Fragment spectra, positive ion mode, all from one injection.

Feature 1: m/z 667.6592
57.0344 = 0.15 (C3H5O+); 57.0708 = 0.48 (C4H9+); 67.0550 = 0.05 (C5H7+); 69.0707 = 0.07 (C5H9+); 71.0863 = 0.41 (C5H11+); 75.0448 = 0.08 (C3H7O2+); 81.0705 = 0.10 (C6H9+); 83.0862 = 0.08 (C6H11+); 85.1018 = 0.28 (C6H13+); 95.0860 = 0.13 (C7H11+); 97.1016 = 0.07 (C7H13+); 109.1015 = 0.08 (C8H13+); 111.1173 = 0.03; 123.1171 = 0.03; 313.2736 = 0.25; 397.3682 = 0.06 (C25H49O3+); 425.3989 = 0.85 (C27H53O3+); 649.6494 = 1.00 (C43H85O3+)
Assignment: Composition C43H87O4+; not identified further. Likely class: Glycerolipids. (p = 0.99). Retention time: 21.6 min.

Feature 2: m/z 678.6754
81.0705 = 0.04; 82.0657 = 0.03; 83.0857 = 0.02; 95.0861 = 0.03; 252.2681 = 0.03; 264.2684 = 0.23; 280.2999 = 0.12 (C19H38N+); 282.2785 = 0.03; 292.2999 = 1.00 (C20H38N+); 310.3106 = 0.13 (C20H40NO+); 642.6547 = 0.04; 660.6655 = 0.92 (C44H86NO2+)
Assignment: Likely formula C44H87NO3 ([M+H]+, ion C44H88NO3+). Likely class: Sphingolipids. (p = 0.97). Retention time: 21.7 min.

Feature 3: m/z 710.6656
57.0708 = 0.36 (C4H9+); 67.0550 = 0.15 (C5H7+); 69.0707 = 0.26 (C5H9+); 71.0863 = 0.31 (C5H11+); 81.0705 = 0.29 (C6H9+); 83.0862 = 0.29 (C6H11+); 85.1018 = 0.22 (C6H13+); 95.0860 = 0.37 (C7H11+); 97.1016 = 0.27 (C7H13+); 109.1015 = 0.23 (C8H13+); 123.1170 = 0.11 (C9H15+); 313.2736 = 0.29; 341.3050 = 1.00 (C21H41O3+); 409.3675 = 0.89; 437.3987 = 0.20; 675.6288 = 0.91 (C44H83O4+); 693.6394 = 0.17 (C44H85O5+); 710.6744 = 0.14 (C44H88NO5+ (precursor))
Assignment: Lipid: DG 18:0_23:1 (C44H84O5, [M+NH4]+). Retention time: 21.7 min.

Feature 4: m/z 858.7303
60.0816 = 0.03; 86.0970 = 0.14 (C5H12N+); 87.1003 = 0.02; 124.9999 = 0.07 (C2H6O4P+); 184.0734 = 1.00; 185.0770 = 0.20; 186.0781 = 0.07; 676.6317 = 0.03
Assignment: Level 3: PC O-42:1 | C50H100NO7P | [M+H]+. Retention time: 21.5 min.

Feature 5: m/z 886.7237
86.0971 = 0.12 (C5H12N+); 125.0000 = 0.05 (C2H6O4P+); 184.0735 = 1.00; 185.0769 = 0.02; 886.7288 = 0.40 (C51H101NO8P+ (precursor))
Assignment: Level 3: PC 43:1 | C51H100NO8P | [M+H]+. Only the total of carbons and double bonds is known. Retention time: 21.7 min.

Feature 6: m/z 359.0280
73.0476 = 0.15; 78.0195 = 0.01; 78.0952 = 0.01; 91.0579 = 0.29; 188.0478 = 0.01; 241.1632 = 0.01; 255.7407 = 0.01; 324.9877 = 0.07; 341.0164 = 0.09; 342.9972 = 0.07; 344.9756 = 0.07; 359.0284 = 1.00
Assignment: Unknown. Retention time: 21.9 min.

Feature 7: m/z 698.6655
57.0708 = 0.44 (C4H9+); 67.0550 = 0.09 (C5H7+); 69.0707 = 0.09 (C5H9+); 71.0863 = 0.42 (C5H11+); 81.0705 = 0.19 (C6H9+); 83.0862 = 0.15 (C6H11+); 85.1018 = 0.31 (C6H13+); 95.0861 = 0.28 (C7H11+); 97.1016 = 0.15 (C7H13+); 109.1015 = 0.18 (C8H13+); 123.1171 = 0.09 (C9H15+); 313.2736 = 0.56; 341.3049 = 0.67; 369.3361 = 0.20; 397.3676 = 0.68 (C25H49O3+); 425.3989 = 0.41 (C27H53O3+); 663.6285 = 1.00 (C43H83O4+); 698.6666 = 0.07 (C43H88NO5+ (precursor))
Assignment: Lipid: DG 40:0 (C43H84O5, [M+NH4]+). Only the total of carbons and double bonds is known. Retention time: 21.9 min.

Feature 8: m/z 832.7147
60.0816 = 0.02; 86.0970 = 0.12 (C5H12N+); 125.0000 = 0.05 (C2H6O4P+); 184.0735 = 1.00; 832.7154 = 0.34 (C48H99NO7P+ (precursor))
Assignment: [M+H]+ of PC O-40:0, C48H98NO7P (rule-based lipid annotation). Only the total of carbons and double bonds is known. Retention time: 21.7 min.

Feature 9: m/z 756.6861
67.0551 = 0.11 (C5H7+); 69.0707 = 0.06 (C5H9+); 79.0550 = 0.06 (C6H7+); 81.0706 = 0.13 (C6H9+); 83.0862 = 0.05 (C6H11+); 91.0547 = 0.06 (C7H7+); 93.0704 = 0.09 (C7H9+); 95.0861 = 0.12 (C7H11+); 105.0703 = 0.04 (C8H9+); 107.0860 = 0.06 (C8H11+); 109.1016 = 0.05 (C8H13+); 119.0858 = 0.05 (C9H11+); 121.1014 = 0.06 (C9H13+); 282.2792 = 0.10 (C18H36NO+); 310.3099 = 0.04; 350.3782 = 0.12 (C24H48N+); 389.3051 = 1.00 (C25H41O3+); 739.6595 = 0.05
Assignment: Formula only (level 4): C49H86O4, [M+NH4]+. Retention time: 21.7 min.

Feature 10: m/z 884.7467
86.0970 = 0.12 (C5H12N+); 104.1073 = 0.02; 125.0000 = 0.06 (C2H6O4P+); 184.0734 = 1.00; 884.7451 = 0.40 (C52H103NO7P+ (precursor))
Assignment: [M+H]+ of PC O-44:2, C52H102NO7P (rule-based lipid annotation). Retention time: 21.8 min.

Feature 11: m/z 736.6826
55.0552 = 0.10 (C4H7+); 57.0708 = 0.14 (C4H9+); 67.0550 = 0.11 (C5H7+); 69.0707 = 0.27 (C5H9+); 81.0705 = 0.23 (C6H9+); 83.0862 = 0.26 (C6H11+); 86.0969 = 0.11; 95.0861 = 0.26 (C7H11+); 97.1017 = 0.27 (C7H13+); 109.1015 = 0.16 (C8H13+); 184.0734 = 1.00; 185.0768 = 0.27; 186.0779 = 0.11; 339.2894 = 0.57 (C21H39O3+); 367.3207 = 0.40 (C23H43O3+); 409.3676 = 0.37 (C26H49O3+); 437.3989 = 0.45 (C28H53O3+); 701.6453 = 0.52 (C46H85O4+)
Assignment: The ion is best explained as C46H90NO5+. Retention time: 21.7 min.

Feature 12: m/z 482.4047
51.9608 = 0.04; 89.0603 = 0.91; 109.1009 = 0.04 (C8H13+); 133.0860 = 0.32; 177.1124 = 0.06; 214.0918 = 0.04; 283.1748 = 0.50; 304.6974 = 0.05; 354.1425 = 0.04; 367.3212 = 0.09 (C23H43O3+); 465.3783 = 0.17; 482.4064 = 1.00 (C25H56NO7+ (precursor))
Assignment: Likely formula C25H52O7 ([M+NH4]+, ion C25H56NO7+). Likely class: Organooxygen compounds. (p = 0.90). Retention time: 21.8 min.
Candidates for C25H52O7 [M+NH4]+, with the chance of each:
CCCCCCCCCCCCCOCCOCCOCCOCCOCCOCCO (0.28)
CCCCCCCCCCCC(C)OCCOCCOCCOCCOCCOCCO (in silico) (0.06)
other (0.66)

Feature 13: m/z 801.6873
60.0817 = 0.03; 86.0971 = 0.11 (C5H12N+); 125.0001 = 0.03; 184.0734 = 1.00; 185.0771 = 0.03; 264.2692 = 0.09 (C18H34N+); 265.2726 = 0.04; 273.2561 = 0.02; 308.2954 = 0.09 (C20H38NO+); 309.2973 = 0.04; 310.3091 = 0.04; 311.3122 = 0.03; 337.3280 = 0.03; 338.3401 = 0.02; 365.3626 = 0.03; 443.9630 = 0.03; 723.9083 = 0.04; 783.6548 = 0.04
Assignment: Lipid: SM 41:1;O2 (C46H93N2O6P, [M+H]+). Retention time: 21.9 min.

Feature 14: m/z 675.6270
55.0551 = 0.06 (C4H7+); 57.0708 = 0.16 (C4H9+); 67.0550 = 0.11 (C5H7+); 69.0707 = 0.13 (C5H9+); 71.0863 = 0.13 (C5H11+); 79.0550 = 0.03 (C6H7+); 81.0705 = 0.18 (C6H9+); 83.0862 = 0.13 (C6H11+); 85.1018 = 0.09 (C6H13+); 93.0704 = 0.04 (C7H9+); 95.0861 = 0.19 (C7H11+); 97.1017 = 0.11 (C7H13+); 109.1016 = 0.10 (C8H13+); 111.1171 = 0.03 (C8H15+); 121.1015 = 0.05 (C9H13+); 123.1171 = 0.03 (C9H15+); 135.1169 = 0.05 (C10H15+); 675.6290 = 1.00 (C44H83O4+ (precursor))
Assignment: Likely formula C44H84O5 ([M+H-H2O]+, ion C44H83O4+). Likely class: Glycerolipids. (p = 0.92). Retention time: 21.8 min.

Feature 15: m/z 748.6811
57.0708 = 0.20 (C4H9+); 67.0551 = 0.15 (C5H7+); 69.0708 = 0.09 (C5H9+); 71.0864 = 0.15 (C5H11+); 81.0706 = 0.20 (C6H9+); 85.1018 = 0.14 (C6H13+); 86.0971 = 0.10; 93.0705 = 0.10 (C7H9+); 95.0861 = 0.28 (C7H11+); 109.1016 = 0.13 (C8H13+); 121.1017 = 0.11 (C9H13+); 184.0735 = 1.00; 289.2531 = 0.22 (C20H33O+); 363.2893 = 0.44 (C23H39O3+); 425.3989 = 0.44 (C27H53O3+); 633.5821 = 0.15 (C41H77O4+); 713.6472 = 0.17 (C47H85O4+); 731.6562 = 0.28 (C47H87O5+)
Assignment: The ion is best explained as C47H90NO5+. Retention time: 21.7 min.

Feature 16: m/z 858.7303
60.0816 = 0.02; 86.0970 = 0.12 (C5H12N+); 125.0000 = 0.06 (C2H6O4P+); 184.0734 = 1.00; 264.2686 = 0.03; 858.7271 = 0.35 (C50H101NO7P+ (precursor))
Assignment: Lipid: PC O-42:1 (C50H100NO7P, [M+H]+). Sum composition; the individual chains are not resolved. Retention time: 21.9 min.

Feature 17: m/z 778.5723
57.0708 = 0.13 (C4H9+); 67.0553 = 0.26 (C5H7+); 69.0706 = 0.07 (C5H9+); 81.0707 = 0.28 (C6H9+); 83.0864 = 0.10 (C6H11+); 93.0709 = 0.08 (C7H9+); 95.0862 = 0.30 (C7H11+); 107.0860 = 0.11 (C8H11+); 109.1014 = 0.08 (C8H13+); 119.0858 = 0.08 (C9H11+); 121.1011 = 0.07 (C9H13+); 184.0735 = 0.82; 311.0027 = 0.07; 389.3066 = 0.21 (C25H41O3+); 390.2759 = 0.11; 392.2925 = 0.07 (C20H43NO4P+); 637.5634 = 0.11; 778.5610 = 1.00
Assignment: Formula only (level 4): ion C45H81NO7P+; adduct uncertain. Retention time: 21.5 min.

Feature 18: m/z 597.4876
55.0552 = 0.16 (C4H7+); 57.0708 = 0.81 (C4H9+); 67.0550 = 0.95 (C5H7+); 69.0707 = 0.32 (C5H9+); 71.0864 = 0.70 (C5H11+); 79.0550 = 0.51 (C6H7+); 81.0707 = 1.00 (C6H9+); 83.0864 = 0.38 (C6H11+); 85.1021 = 0.43 (C6H13+); 91.0546 = 0.77 (C7H7+); 93.0707 = 0.47 (C7H9+); 95.0861 = 0.87 (C7H11+); 105.0706 = 0.39 (C8H9+); 107.0861 = 0.17 (C8H11+); 109.1016 = 0.43 (C8H13+); 119.0861 = 0.37 (C9H11+); 121.1018 = 0.34 (C9H13+); 313.2739 = 0.39 (C19H37O3+)
Assignment: Composition C39H65O4+; not identified further. (p = 0.93). Retention time: 21.7 min.

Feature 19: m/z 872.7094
86.0970 = 0.13 (C5H12N+); 124.9999 = 0.06 (C2H6O4P+); 184.0735 = 1.00; 872.7122 = 0.38 (C50H99NO8P+ (precursor))
Assignment: Fragments are those of a phosphatidylcholine. Mass fits PC 42:1, C50H98NO8P, as [M+H]+. Retention time: 21.8 min.

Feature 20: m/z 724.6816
57.0703 = 0.33 (C4H9+); 67.0550 = 0.12 (C5H7+); 69.0707 = 0.24 (C5H9+); 71.0863 = 0.29 (C5H11+); 81.0705 = 0.25 (C6H9+); 83.0862 = 0.28 (C6H11+); 85.1018 = 0.21 (C6H13+); 95.0861 = 0.36 (C7H11+); 97.1017 = 0.26 (C7H13+); 109.1015 = 0.20 (C8H13+); 111.1172 = 0.11 (C8H15+); 313.2737 = 0.27; 341.3050 = 1.00 (C21H41O3+); 423.3832 = 0.91 (C27H51O3+); 451.4145 = 0.18; 689.6443 = 0.83 (C45H85O4+); 707.6550 = 0.16 (C45H87O5+); 724.6916 = 0.16 (C45H90NO5+ (precursor))
Assignment: Level 3: DG 18:0_24:1 | C45H86O5 | [M+NH4]+. Retention time: 21.9 min.

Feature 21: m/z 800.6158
83.0862 = 0.05 (C6H11+); 86.0970 = 0.10 (C5H12N+); 125.0005 = 0.06 (C2H6O4P+); 184.0734 = 1.00; 264.2694 = 0.10 (C18H34N+); 265.2722 = 0.08; 308.2950 = 0.12 (C20H38NO+); 309.2986 = 0.09; 336.3263 = 0.20 (C22H42NO+); 337.3299 = 0.20; 339.2906 = 0.04 (C21H39O3+); 340.2927 = 0.08; 364.3556 = 0.11; 365.3599 = 0.15; 367.3204 = 0.09; 368.3241 = 0.06; 395.3533 = 0.05 (C25H47O3+); 783.6500 = 0.08
Assignment: Composition C45H87NO8P+; not identified further. Likely class: Glycerophospholipids. (p = 0.94). Retention time: 21.8 min.

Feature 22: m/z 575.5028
55.0551 = 0.31 (C4H7+); 57.0707 = 1.00 (C4H9+); 67.0551 = 0.66 (C5H7+); 69.0707 = 0.66 (C5H9+); 71.0863 = 0.81 (C5H11+); 79.0552 = 0.08 (C6H7+); 81.0707 = 0.86 (C6H9+); 83.0862 = 0.69 (C6H11+); 85.1020 = 0.45 (C6H13+); 93.0706 = 0.21 (C7H9+); 95.0861 = 0.90 (C7H11+); 97.1017 = 0.49 (C7H13+); 107.0861 = 0.09 (C8H11+); 109.1016 = 0.60 (C8H13+); 121.1011 = 0.40 (C9H13+); 123.1171 = 0.08 (C9H15+); 135.1171 = 0.26 (C10H15+); 355.0700 = 0.10
Assignment: Composition C37H67O4+; not identified further. Likely class: Glycerolipids. (p = 1.00). Retention time: 21.7 min.

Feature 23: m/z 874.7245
86.0970 = 0.13 (C5H12N+); 124.9999 = 0.06 (C2H6O4P+); 184.0733 = 1.00; 185.0768 = 0.03; 874.7253 = 0.39 (C50H101NO8P+ (precursor))
Assignment: PC 42:0, C50H100NO8P, [M+H]+; phosphatidylcholine by its class-specific fragments. Retention time: 21.7 min.

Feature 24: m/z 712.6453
57.0708 = 0.59 (C4H9+); 67.0550 = 0.12 (C5H7+); 69.0708 = 0.10 (C5H9+); 71.0863 = 0.39 (C5H11+); 81.0705 = 0.28 (C6H9+); 83.0862 = 0.18 (C6H11+); 85.1018 = 0.31 (C6H13+); 91.0583 = 0.04; 95.0861 = 0.55 (C7H11+); 97.1018 = 0.12 (C7H13+); 109.1016 = 0.34 (C8H13+); 123.1172 = 0.13 (C9H15+); 183.1744 = 0.14 (C12H23O+); 439.3788 = 0.46 (C27H51O4+); 467.4095 = 0.56 (C29H55O4+); 495.4409 = 0.74 (C31H59O4+); 523.4750 = 0.08 (C33H63O4+); 712.6444 = 1.00 (C43H86NO6+ (precursor))
Assignment: [M+NH4]+ of TG 40:0, C43H82O6 (rule-based lipid annotation). Retention time: 21.6 min.

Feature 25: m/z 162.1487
58.0660 = 0.05 (C3H8N+); 71.0584 = 0.09; 71.0625 = 0.51; 76.0765 = 0.05 (C3H10NO+); 79.8911 = 0.03; 86.0972 = 0.17 (C5H12N+); 89.9287 = 0.04; 102.0922 = 0.07 (C5H12NO+); 103.0365 = 0.04; 108.0698 = 0.04; 126.1282 = 0.22 (C8H16N+); 127.1122 = 0.10 (C8H15O+); 144.1384 = 0.80 (C8H18NO+); 162.1489 = 1.00 (C8H20NO2+ (precursor))
Assignment: Composition C8H20NO2+; not identified further. (p = 0.99). Retention time: 21.8 min.

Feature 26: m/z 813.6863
60.0816 = 0.03; 81.0705 = 0.02; 86.0970 = 0.12 (C5H12N+); 125.0000 = 0.06 (C2H6O4P+); 184.0734 = 1.00; 197.0805 = 0.04; 264.2677 = 0.02; 628.5394 = 0.05; 813.6850 = 0.30 (C47H94N2O6P+ (precursor))
Assignment: Fragments are those of a sphingomyelin. Mass fits SM 42:2;O2, C47H93N2O6P, as [M+H]+. Only the total of carbons and double bonds is known. Retention time: 21.6 min.

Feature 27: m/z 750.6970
57.0701 = 0.21 (C4H9+); 67.0543 = 0.19 (C5H7+); 69.0700 = 0.39 (C5H9+); 71.0856 = 0.15 (C5H11+); 81.0706 = 0.34 (C6H9+); 83.0862 = 0.46 (C6H11+); 95.0861 = 0.46 (C7H11+); 97.1017 = 0.39 (C7H13+); 109.1016 = 0.27 (C8H13+); 111.1172 = 0.16 (C8H15+); 121.1014 = 0.16 (C9H13+); 339.2894 = 1.00 (C21H39O3+); 367.3207 = 0.60 (C23H43O3+); 423.3832 = 0.51 (C27H51O3+); 451.4145 = 0.74 (C29H55O3+); 715.6604 = 0.80 (C47H87O4+); 733.6714 = 0.17 (C47H89O5+); 750.6995 = 0.18 (C47H92NO5+ (precursor))
Assignment: DG 44:2, C47H88O5, [M+NH4]+; diacylglycerol by its class-specific fragments. Retention time: 21.9 min.

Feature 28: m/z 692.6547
55.0546 = 0.05 (C4H7+); 57.0702 = 0.17 (C4H9+); 67.0544 = 0.08 (C5H7+); 69.0707 = 0.12 (C5H9+); 71.0863 = 0.16 (C5H11+); 81.0705 = 0.15 (C6H9+); 83.0862 = 0.15 (C6H11+); 85.1018 = 0.10 (C6H13+); 95.0861 = 0.19 (C7H11+); 97.1017 = 0.14 (C7H13+); 109.1015 = 0.10 (C8H13+); 121.1015 = 0.04 (C9H13+); 123.1171 = 0.05 (C9H15+); 266.2841 = 0.20; 395.3515 = 0.05; 409.3677 = 1.00 (C26H49O3+); 577.5190 = 0.20 (C37H69O4+); 692.6646 = 0.35 (C44H86NO4+ (precursor))
Assignment: Tentative composition C44H86NO4+. (p = 0.59). Retention time: 21.6 min.

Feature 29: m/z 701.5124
55.0552 = 0.09 (C4H7+); 57.0708 = 0.11 (C4H9+); 67.0552 = 0.16 (C5H7+); 69.0706 = 0.18 (C5H9+); 70.9600 = 0.13; 70.9643 = 0.19; 71.0864 = 0.10 (C5H11+); 81.0705 = 0.25 (C6H9+); 83.0861 = 0.20 (C6H11+); 95.0861 = 0.26 (C7H11+); 97.1019 = 0.15 (C7H13+); 109.1017 = 0.14 (C8H13+); 111.1177 = 0.09 (C8H15+); 121.1017 = 0.13 (C9H13+); 135.1171 = 0.10 (C10H15+); 282.2798 = 0.09; 283.2828 = 0.09; 603.5347 = 1.00 (C39H71O4+)
Assignment: Likely formula C39H73O8P ([M+H]+, ion C39H74O8P+). Likely class: Glycerophospholipids. (p = 0.96). Retention time: 21.8 min.

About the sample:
Sample origin: Mus musculus
Mass spectrometer: Q Exactive
Material: whole brain
Extract: chloroform lipid extract, 3x diluted
Genotype: wild type
Method: reverse phase LC, Q Exactive, positive mode
Dataset: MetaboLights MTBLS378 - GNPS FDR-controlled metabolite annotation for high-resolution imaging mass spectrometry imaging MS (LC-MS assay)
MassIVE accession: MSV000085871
